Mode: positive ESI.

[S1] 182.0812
87.0441 Th / 20
91.0543 Th / 7 C7H7+ (C2H5NO3 lost)
95.0490 Th / 3 C6H7O+ (C3H5NO2 lost)
96.0444 Th / 21
110.0601 Th / 3
119.0491 Th / 23 C8H7O+ (CH5NO2 lost)
123.0440 Th / 39 C7H7O2+ (C2H5NO lost)
136.0757 Th / 100 C8H10NO+ (CH2O2 lost)
137.0795 Th / 4
138.0551 Th / 5
147.0441 Th / 16 C9H7O2+ (H2O + NH3 lost)
158.9718 Th / 3
164.0704 Th / 8
165.0546 Th / 35 C9H9O3+ (NH3 lost)
182.0809 Th / 51 C9H12NO3+ (precursor)
Result: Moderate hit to Tyrosine, c1cc(O)ccc1CC(N)C(=O)O; C9H11NO3 as [M+H]+. The formula is firmer than the structure. Compound class: Carboxylic acids and derivatives. RT = 0.4 min

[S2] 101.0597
55.0547 Th / 100 C4H7+ (CH2O2 lost)
56.0500 Th / 60
57.0340 Th / 4
58.9538 Th / 15
58.9982 Th / 7
59.0496 Th / 34 C3H7O+ (C2H2O lost)
59.9546 Th / 8
60.9510 Th / 18
72.0811 Th / 8
77.0086 Th / 6
82.0140 Th / 4
83.0493 Th / 17 C5H7O+ (H2O lost)
84.0445 Th / 7
84.0808 Th / 4
101.0597 Th / 31 C5H9O2+ (precursor)
Result: Ion C5H9O2+, likely [M+H]+ of C5H8O2; structure open. Confidence 0.95. RT = 0.3 min.
Chance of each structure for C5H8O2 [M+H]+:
0.24 5-valerolactone, O=C1CCCCO1
0.05 4-pentenoic acid, C=CCCC(=O)O
0.05 Gamma-Valerolactone, CC1CCC(=O)O1
0.03 Glutaraldehyde, O=CCCCC=O
0.63 none of these

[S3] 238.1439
55.0546 Th / 9 C4H7+
59.0496 Th / 3 C3H7O+
70.0656 Th / 4 C4H8N+
72.0810 Th / 4 C4H10N+
83.0489 Th / 5 C5H7O+
84.0810 Th / 3 C5H10N+
87.0440 Th / 4 C4H7O2+
101.0597 Th / 20 C5H9O2+
102.0910 Th / 3 C5H12NO+
116.0707 Th / 4 C5H10NO2+
120.0808 Th / 16 C8H10N+
136.0756 Th / 6 C8H10NO+
138.0544 Th / 7 C7H8NO2+
138.0913 Th / 36 C8H12NO+
146.0606 Th / 5
152.1068 Th / 3 C9H14NO+ (C4H6O2 lost)
178.0860 Th / 6 C10H12NO2+ (C3H8O lost)
220.0963 Th / 8
221.1282 Th / 5
222.0755 Th / 3
226.0389 Th / 5
238.1436 Th / 100 C13H20NO3+ (precursor)
Result: Ion formula C13H20NO3+; adduct and structure open. Confidence 0.98. RT = 0.5 min.
Chance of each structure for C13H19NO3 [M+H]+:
0.07 7-Angelylretronecine, CC=C(C)C(=O)OC1CCN2CC=C(CO)C12
0.04 CC=C(C)C(=O)OCC1=CCC2CCC(O)N12
0.89 none of these

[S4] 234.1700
55.0547 Th / 7 C4H7+
57.0340 Th / 6 C3H5O+
81.0700 Th / 9 C6H9+
84.0808 Th / 5 C5H10N+
86.0965 Th / 23 C5H12N+
98.0965 Th / 5 C6H12N+
99.0805 Th / 22 C6H11O+
100.0758 Th / 13 C5H10NO+
101.0598 Th / 25 C5H9O2+
112.0754 Th / 6 C6H10NO+
116.1069 Th / 8 C6H14NO+
118.0862 Th / 6 C5H12NO2+
130.0864 Th / 6 C6H12NO2+
138.0914 Th / 8 C8H12NO+ (C3H12O3 lost)
172.9524 Th / 10
174.1120 Th / 11 C8H16NO3+ (C3H8O lost)
188.1284 Th / 16 C9H18NO3+ (C2H6O lost)
190.9626 Th / 5
198.1493 Th / 16 C11H20NO2+ (2 H2O lost)
216.1235 Th / 8
216.1597 Th / 55 C11H22NO3+ (H2O lost)
234.1700 Th / 100 C11H24NO4+ (precursor)
Result: Ion C11H24NO4+, likely [M+H]+ of C11H23NO4; structure open. Confidence 0.71. RT = 0.4 min

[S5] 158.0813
84.0809 Th / 2 C5H10N+ (C2H2O3 lost)
98.0601 Th / 1
98.0965 Th / 1
112.0757 Th / 25 C6H10NO+ (CH2O2 lost)
112.1120 Th / 2
114.0552 Th / 1 C5H8NO2+ (C2H4O lost)
125.0028 Th / 1
140.0707 Th / 11 C7H10NO2+ (H2O lost)
158.0813 Th / 100 C7H12NO3+ (precursor)
Result: Ion C7H12NO3+, likely [M+H]+ of C7H11NO3; structure open. Confidence 0.98. RT = 0.4 min.
Chance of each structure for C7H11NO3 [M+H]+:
0.17 N-acetylproline, CC(=O)N1CCCC1C(=O)O
0.07 1-(2-oxoethyl)pyrrolidine-2-carboxylic acid, O=CCN1CCCC1C(=O)O
0.76 none of these

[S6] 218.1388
55.0547 Th / 10 C4H7+
58.0657 Th / 9 C3H8N+
70.0654 Th / 5 C4H8N+
72.0810 Th / 9 C4H10N+
74.0603 Th / 23 C3H8NO+
83.0493 Th / 6 C5H7O+
84.0810 Th / 9 C5H10N+
86.0964 Th / 7 C5H12N+
100.0755 Th / 12 C5H10NO+
101.0597 Th / 30 C5H9O2+
116.0707 Th / 17 C5H10NO2+
118.0863 Th / 15 C5H12NO2+
129.1022 Th / 6
140.1073 Th / 18 C8H14NO+ (C2H6O3 lost)
158.1177 Th / 100 C8H16NO2+ (C2H4O2 lost)
160.0968 Th / 5 C7H14NO3+ (C3H6O lost)
172.0969 Th / 13 C8H14NO3+ (C2H6O lost)
172.1333 Th / 6 C9H18NO2+ (CH2O2 lost)
173.1288 Th / 5
182.1179 Th / 9 C10H16NO2+ (2 H2O lost)
200.1278 Th / 14 C10H18NO3+ (H2O lost)
218.1389 Th / 97 C10H20NO4+ (precursor)
Result: Ion formula C10H20NO4+; adduct and structure open. Confidence 1.00. RT = 0.4 min

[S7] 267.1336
55.0548 Th / 16 C4H7+
83.0495 Th / 4 C5H7O+
84.0809 Th / 4 C5H10N+
87.0444 Th / 4 C4H7O2+
100.0759 Th / 4 C5H10NO+
101.0596 Th / 34 C5H9O2+
119.9952 Th / 3
123.0917 Th / 3 C7H11N2+
136.0621 Th / 20
139.0862 Th / 4 C7H11N2O+
149.0708 Th / 12 C8H9N2O+
150.0551 Th / 66 C8H8NO2+
150.0779 Th / 6
152.0574 Th / 17
152.0686 Th / 5
167.0815 Th / 24 C8H11N2O2+
182.0806 Th / 4 C9H12NO3+ (C4H7NO lost)
249.0868 Th / 4
249.1239 Th / 13 C13H17N2O3+ (H2O lost)
250.1077 Th / 6 C13H16NO4+ (NH3 lost)
256.9045 Th / 4
267.1341 Th / 100 C13H19N2O4+ (precursor)
Result: Ion formula C13H19N2O4+; adduct and structure open. Another ion of the same compound would help confirm this. Confidence 0.96. RT = 0.4 min

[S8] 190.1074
55.0547 Th / 11 C4H7+
72.0811 Th / 9 C4H10N+
83.0493 Th / 6 C5H7O+
84.0809 Th / 26 C5H10N+
84.9599 Th / 6
86.0602 Th / 5 C4H8NO+
87.0440 Th / 17 C4H7O2+
90.0550 Th / 14 C3H8NO2+
95.0605 Th / 5
98.0715 Th / 8
100.0758 Th / 6 C5H10NO+ (C3H6O3 lost)
101.0598 Th / 36 C5H9O2+ (C3H7NO2 lost)
112.0757 Th / 55 C6H10NO+ (C2H6O3 lost)
122.9247 Th / 12
126.0915 Th / 23 C7H12NO+ (CH2O2 + H2O lost)
128.0707 Th / 8 C6H10NO2+ (C2H6O2 lost)
129.0742 Th / 4
130.0863 Th / 88 C6H12NO2+ (C2H4O2 lost)
144.1022 Th / 17 C7H14NO2+ (CH2O2 lost)
154.0863 Th / 18 C8H12NO2+ (2 H2O lost)
172.0966 Th / 10 C8H14NO3+ (H2O lost)
190.1076 Th / 100 C8H16NO4+ (precursor)
Result: Ion formula C8H16NO4+; adduct and structure open. Class: Carboxylic acids and derivatives. Confidence 1.00. RT = 0.3 min

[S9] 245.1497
55.0547 Th / 4 C4H7+
70.0656 Th / 2 C4H8N+
83.0492 Th / 3 C5H7O+
84.0809 Th / 6 C5H10N+
86.0603 Th / 2 C4H8NO+
87.0441 Th / 3 C4H7O2+
88.0756 Th / 2 C4H10NO+
100.0757 Th / 32 C5H10NO+
101.0597 Th / 13 C5H9O2+
112.0755 Th / 3 C6H10NO+
116.0708 Th / 3 C5H10NO2+
118.0864 Th / 16 C5H12NO2+
128.0700 Th / 2 C6H10NO2+
144.1022 Th / 4 C7H14NO2+
145.0975 Th / 5 C6H13N2O2+
181.0970 Th / 3 C9H13N2O2+ (C2H8O2 lost)
186.1131 Th / 2 C9H16NO3+ (C2H5NO lost)
200.1285 Th / 3 C10H18NO3+ (CH3NO lost)
226.0684 Th / 2
227.1386 Th / 2 C11H19N2O3+ (H2O lost)
228.1581 Th / 3
245.1500 Th / 100 C11H21N2O4+ (precursor)
Result: Ion formula C11H21N2O4+; adduct and structure open. Confidence 1.00. RT = 0.5 min

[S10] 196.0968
55.0548 Th / 11 C4H7+
83.0493 Th / 7 C5H7O+
87.0442 Th / 30 C4H7O2+
95.0602 Th / 6
96.0444 Th / 40 C5H6NO+
101.0597 Th / 28 C5H9O2+ (C5H5NO lost)
110.0602 Th / 27 C6H8NO+ (C4H6O2 lost)
112.0501 Th / 2
124.0755 Th / 3 C7H10NO+ (C3H4O2 lost)
150.0549 Th / 5 C8H8NO2+ (C2H6O lost)
150.0911 Th / 6 C9H12NO+ (CH2O2 lost)
151.0863 Th / 4
152.0707 Th / 8 C8H10NO2+ (C2H4O lost)
154.0860 Th / 3 C8H12NO2+ (C2H2O lost)
154.9415 Th / 4
168.0656 Th / 4 C8H10NO3+ (C2H4 lost)
172.9524 Th / 11
178.0856 Th / 8 C10H12NO2+ (H2O lost)
179.0809 Th / 3
179.1174 Th / 4
190.9626 Th / 5
196.0964 Th / 100 C10H14NO3+ (precursor)
Result: Ion formula C10H14NO3+; adduct and structure open. Confidence 0.99. RT = 0.4 min

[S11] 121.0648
53.0391 Th / 2 C4H5+ (C4H4O lost)
74.0605 Th / 1
77.0387 Th / 1
91.0543 Th / 25 C7H7+ (CH2O lost)
92.0575 Th / 1
93.0699 Th / 39 C7H9+ (CO lost)
94.0731 Th / 1
95.0492 Th / 14 C6H7O+ (C2H2 lost)
97.0077 Th / 3
103.0542 Th / 32 C8H7+ (H2O lost)
104.0573 Th / 1
105.0447 Th / 4
112.0392 Th / 2
121.0648 Th / 100 C8H9O+ (precursor)
Result: Ion formula C8H9O+; adduct and structure open. Confidence 1.00. RT = 0.4 min

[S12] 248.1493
55.0548 Th / 6 C4H7+
70.0654 Th / 4 C4H8N+
72.0810 Th / 9 C4H10N+
84.0809 Th / 4 C5H10N+
86.0966 Th / 18 C5H12N+
88.0756 Th / 7 C4H10NO+
100.0758 Th / 17 C5H10NO+
101.0597 Th / 22 C5H9O2+
112.0758 Th / 11 C6H10NO+
113.0596 Th / 8 C6H9O2+
118.0864 Th / 5 C5H12NO2+
130.0864 Th / 8 C6H12NO2+
152.0707 Th / 5 C8H10NO2+ (C3H12O3 lost)
152.1069 Th / 7 C9H14NO+ (C2H8O4 lost)
166.1228 Th / 5 C10H16NO+ (CH6O4 lost)
170.1176 Th / 30 C9H16NO2+ (C2H6O3 lost)
188.0928 Th / 5
188.1281 Th / 38 C9H18NO3+ (C2H4O2 lost)
194.1175 Th / 10 C11H16NO2+ (3 H2O lost)
212.1281 Th / 18 C11H18NO3+ (2 H2O lost)
230.1387 Th / 26 C11H20NO4+ (H2O lost)
248.1494 Th / 100 C11H22NO5+ (precursor)
Result: Ion C11H22NO5+, likely [M+H]+ of C11H21NO5; structure open. Confidence 0.98. RT = 0.4 min

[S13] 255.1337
55.0548 Th / 7 C4H7+
67.9700 Th / 3
70.0656 Th / 4 C4H8N+
84.0811 Th / 7 C5H10N+
87.0442 Th / 9 C4H7O2+
101.0596 Th / 9 C5H9O2+
109.0762 Th / 6 C6H9N2+
146.9999 Th / 4
153.0660 Th / 17 C7H9N2O2+
155.0818 Th / 14 C7H11N2O2+
156.1027 Th / 4 C8H14NO2+ (C4H5NO2 lost)
163.0762 Th / 4 C10H11O2+ (C2H8N2O2 lost)
169.0979 Th / 8 C8H13N2O2+ (C4H6O2 lost)
195.1125 Th / 8 C10H15N2O2+ (C2H4O2 lost)
202.9891 Th / 5
209.1282 Th / 6 C11H17N2O2+ (CH2O2 lost)
212.0918 Th / 6 C10H14NO4+ (C2H5N lost)
237.1233 Th / 11 C12H17N2O3+ (H2O lost)
255.1341 Th / 100 C12H19N2O4+ (precursor)
Result: Ion formula C12H19N2O4+; adduct and structure open. Confidence 0.94. RT = 0.4 min

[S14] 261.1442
69.0702 Th / 3
84.0809 Th / 42 C5H10N+
85.0843 Th / 4
86.0965 Th / 100 C5H12N+
87.1000 Th / 3
101.0597 Th / 5 C5H9O2+
129.1022 Th / 9 C6H13N2O+
130.0499 Th / 5 C5H8NO3+
130.0863 Th / 5 C6H12NO2+
142.0863 Th / 3
146.0923 Th / 4
147.0765 Th / 3
147.1126 Th / 6 C6H15N2O2+
148.0604 Th / 16 C5H10NO4+
160.0970 Th / 7 C7H14NO3+
218.1392 Th / 3
243.1704 Th / 3
261.1469 Th / 11 C11H21N2O5+ (precursor)
Result: Ion C11H21N2O5+, likely [M+H]+ of C11H20N2O5; structure open. Confidence 0.97. RT = 0.4 min.
Chance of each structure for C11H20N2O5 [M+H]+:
0.11 Leu-Glu, CC(C)CC(N)C(=O)NC(CCC(=O)O)C(=O)O
0.05 Isoleucylglutamate, CCC(C)C(N)C(=O)NC(CCC(=O)O)C(=O)O
0.84 none of these

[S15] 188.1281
67.0546 Th / 16 C5H7+
69.0703 Th / 10 C5H9+
70.0655 Th / 11 C4H8N+
72.0811 Th / 19 C4H10N+
84.0811 Th / 22 C5H10N+
86.0966 Th / 54 C5H12N+
98.0601 Th / 16 C5H8NO+ (C4H10O2 lost)
107.0856 Th / 19 C8H11+ (CH7NO3 lost)
109.1013 Th / 26 C8H13+ (CH5NO3 lost)
112.0758 Th / 35 C6H10NO+ (C3H8O2 lost)
116.0708 Th / 21 C5H10NO2+ (C4H8O lost)
124.0757 Th / 12 C7H10NO+ (C2H8O2 lost)
124.1121 Th / 18 C8H14N+ (CH2O2 + H2O lost)
125.0956 Th / 10 C8H13O+ (CH5NO2 lost)
128.0706 Th / 46 C6H10NO2+ (C3H8O lost)
130.0862 Th / 65 C6H12NO2+ (C3H6O lost)
142.0866 Th / 54 C7H12NO2+ (C2H6O lost)
142.1231 Th / 30 C8H16NO+ (CH2O2 lost)
152.1070 Th / 17 C9H14NO+ (2 H2O lost)
164.9842 Th / 12
170.1174 Th / 68 C9H16NO2+ (H2O lost)
188.1282 Th / 100 C9H18NO3+ (precursor)
Result: Ion formula C9H18NO3+; adduct and structure open. Confidence 0.93. RT = 0.5 min

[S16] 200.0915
86.0965 Th / 5 C5H12N+
93.0700 Th / 3
94.0653 Th / 6 C6H8N+
108.0807 Th / 10 C7H10N+ (C2H4O4 lost)
110.0601 Th / 6 C6H8NO+ (C3H6O3 lost)
112.0757 Th / 4 C6H10NO+ (C3H4O3 lost)
122.0601 Th / 52 C7H8NO+ (C2H6O3 lost)
136.0758 Th / 58 C8H10NO+ (CH2O2 + H2O lost)
137.0596 Th / 3
138.0913 Th / 4 C8H12NO+ (CH2O3 lost)
139.0758 Th / 5 C8H11O2+ (CH3NO2 lost)
140.0707 Th / 100 C7H10NO2+ (C2H4O2 lost)
154.0864 Th / 55 C8H12NO2+ (CH2O2 lost)
164.0705 Th / 18 C9H10NO2+ (2 H2O lost)
165.0545 Th / 3
178.0453 Th / 4
181.0972 Th / 3
181.1330 Th / 6
182.0812 Th / 76 C9H12NO3+ (H2O lost)
182.1164 Th / 4
183.0845 Th / 4
200.0917 Th / 97 C9H14NO4+ (precursor)
Result: Ion formula C9H14NO4+; adduct and structure open. Confidence 1.00. RT = 0.5 min

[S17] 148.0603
56.0499 Th / 3
62.0605 Th / 5 C2H8NO+ (C3H2O3 lost)
74.0063 Th / 5
84.0445 Th / 100 C4H6NO+ (CH2O2 + H2O lost)
84.0809 Th / 57
85.0841 Th / 5
87.0442 Th / 21 C4H7O2+ (CH3NO2 lost)
88.0394 Th / 14 C3H6NO2+ (C2H4O2 lost)
88.0758 Th / 8
91.0542 Th / 7
102.0550 Th / 30 C4H8NO2+ (CH2O2 lost)
102.0913 Th / 4
112.0758 Th / 15
119.0491 Th / 28
120.0109 Th / 6
120.0524 Th / 5
124.0149 Th / 16
130.0289 Th / 5
130.0499 Th / 28 C5H8NO3+ (H2O lost)
130.0864 Th / 27
148.0613 Th / 7 C5H10NO4+ (precursor)
Result: Best structure, with high confidence: glutamic acid, NC(CCC(=O)O)C(=O)O (C5H9NO4, [M+H]+). Class: Carboxylic acids and derivatives. Confidence 0.95. RT = 0.3 min.
Chance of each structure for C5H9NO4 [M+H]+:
0.95 glutamic acid, NC(CCC(=O)O)C(=O)O
0.05 none of these

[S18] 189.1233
55.0547 Th / 9 C4H7+
56.9653 Th / 7
58.0657 Th / 6 C3H8N+
72.0812 Th / 16 C4H10N+
84.0809 Th / 9 C5H10N+
86.0600 Th / 8 C4H8NO+
86.0966 Th / 100 C5H12N+
100.0758 Th / 7 C5H10NO+ (C3H7NO2 lost)
101.0600 Th / 7 C5H9O2+ (C3H8N2O lost)
112.0756 Th / 10 C6H10NO+ (C2H7NO2 lost)
118.0861 Th / 6 C5H12NO2+ (C3H5NO lost)
126.0921 Th / 8 C7H12NO+ (CH5NO2 lost)
126.1278 Th / 6
128.0706 Th / 19 C6H10NO2+ (C2H7NO lost)
130.0864 Th / 21 C6H12NO2+ (C2H5NO lost)
142.0867 Th / 9 C7H12NO2+ (CH5NO lost)
142.1230 Th / 13
144.1019 Th / 6 C7H14NO2+ (CH3NO lost)
144.1382 Th / 10
152.1069 Th / 6
170.1179 Th / 14
172.1333 Th / 7
Result: Ion formula C8H17N2O3+; adduct and structure open. Confidence 1.00. RT = 0.5 min

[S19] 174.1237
57.0452 Th / 18 C2H5N2+
60.0561 Th / 9
70.0654 Th / 20 C4H8N+
71.0607 Th / 22 C3H7N2+
72.0810 Th / 7 C4H10N+
86.0601 Th / 7 C4H8NO+ (C3H8N2O lost)
87.0441 Th / 32 C4H7O2+ (C3H9N3 lost)
104.0706 Th / 16 C4H10NO2+ (C3H6N2 lost)
110.0964 Th / 7
112.0757 Th / 5 C6H10NO+ (CH6N2O lost)
114.0552 Th / 5 C5H8NO2+ (C2H8N2 lost)
114.0913 Th / 3 C6H12NO+ (CH4N2O lost)
116.0706 Th / 8 C5H10NO2+ (C2H6N2 lost)
118.0862 Th / 4 C5H12NO2+ (C2H4N2 lost)
125.0710 Th / 5 C6H9N2O+ (CH7NO lost)
128.0705 Th / 6 C6H10NO2+ (CH6N2 lost)
128.1069 Th / 17
129.1020 Th / 3 C6H13N2O+ (CH3NO lost)
130.0862 Th / 4 C6H12NO2+ (CH4N2 lost)
143.0815 Th / 7 C6H11N2O2+ (CH5N lost)
156.1020 Th / 10
174.1238 Th / 100 C7H16N3O2+ (precursor)
Result: Ion C7H16N3O2+, likely [M+H]+ of C7H15N3O2; structure open. Class: Carboxylic acids and derivatives. Confidence 0.91. RT = 0.4 min.
Chance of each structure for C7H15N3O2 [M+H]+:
0.21 CN=C(NC)NCCCC(=O)O (in silico)
0.79 none of these

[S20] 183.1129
56.9653 Th / 11
83.0605 Th / 9 C4H7N2+
87.0441 Th / 12 C4H7O2+ (C5H8N2 lost)
97.0761 Th / 29 C5H9N2+ (C4H6O2 lost)
119.0490 Th / 7 C8H7O+ (CH8N2O lost)
123.0442 Th / 10 C7H7O2+ (C2H8N2 lost)
123.0918 Th / 8 C7H11N2+ (C2H4O2 lost)
136.0758 Th / 41 C8H10NO+ (CH5NO lost)
137.0598 Th / 12 C8H9O2+ (CH6N2 lost)
137.0709 Th / 12 C7H9N2O+ (C2H6O lost)
137.0968 Th / 7
137.1074 Th / 13 C8H13N2+ (CH2O2 lost)
138.0549 Th / 8 C7H8NO2+ (C2H7N lost)
138.0912 Th / 14 C8H12NO+ (CH3NO lost)
139.0867 Th / 15 C7H11N2O+ (C2H4O lost)
140.0709 Th / 8 C7H10NO2+ (C2H5N lost)
154.0860 Th / 9 C8H12NO2+ (CH3N lost)
164.0706 Th / 12
165.0544 Th / 13
165.1022 Th / 48 C9H13N2O+ (H2O lost)
166.0860 Th / 11 C9H12NO2+ (NH3 lost)
183.1127 Th / 100 C9H15N2O2+ (precursor)
Result: Ion C9H15N2O2+, likely [M+H]+ of C9H14N2O2; structure open. Confidence 0.84. RT = 0.5 min

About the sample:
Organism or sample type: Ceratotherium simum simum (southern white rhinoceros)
MS platform: Q Exactive
Latitude and longitude as deposited: 32.88 N, 117.23 W
Material: feces
Extract: methanol-water (1:1)
Health: healthy
Setting: zoo
Method: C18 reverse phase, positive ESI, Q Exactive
Sex: female
Title: SD Zoo - Rhino fecal samples 2019
MassIVE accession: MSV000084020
